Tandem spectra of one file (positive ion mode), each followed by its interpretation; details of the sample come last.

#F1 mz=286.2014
20-100%: 286.2018 [C15H28NO4+ (precursor)], 250.1806 [C15H24NO2+], 126.0915 [C7H12NO+], 113.0598 [C6H9O2+], 70.0653 [C4H8N+] | 0-20%: 268.1910 [C15H26NO3+], 268.1549, 250.1442, 246.1102, 232.1697 [C15H22NO+]
Assignment: Ion formula C15H28NO4+; adduct and structure open. Retention 2.9 min.

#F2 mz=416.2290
20-100%: 416.2284 [C20H34NO8+ (precursor)], 216.1233 [C10H18NO4+], 202.1077 [C9H16NO4+], 159.0654 [C7H11O4+], 123.1170 [C9H15+] | 0-20%: 145.0497 [C6H9O4+], 89.0598 [C4H9O2+], 81.0700 [C6H9+], 70.0653 [C4H8N+], 58.0655 [C3H8N+]
Assignment: C20H34NO8+; most likely C20H33NO8 as [M+H]+. No structure assigned. Retention 2.9 min.

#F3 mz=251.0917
20-100%: 251.0915 [C13H15O5+ (precursor)], 233.0809 [C13H13O4+], 207.0653 [C11H11O4+] | 0-20%: 234.0221, 215.0703 [C13H11O3+], 208.0688, 191.0704 [C11H11O3+], 189.0547 [C11H9O3+], 177.0547 [C10H9O3+], 70.0653
Assignment: C13H15O5+; most likely C13H14O5 as [M+H]+. No structure assigned. Retention 2.9 min.

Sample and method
Species named by the depositors: Alternaria
Mass spectrometer: Q Exactive
Run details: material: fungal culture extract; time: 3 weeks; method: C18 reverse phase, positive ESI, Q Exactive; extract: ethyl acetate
Data set: Chemical and Genetic Fungal Diversity
Tags: LCMS, ALTERNARIA
MassIVE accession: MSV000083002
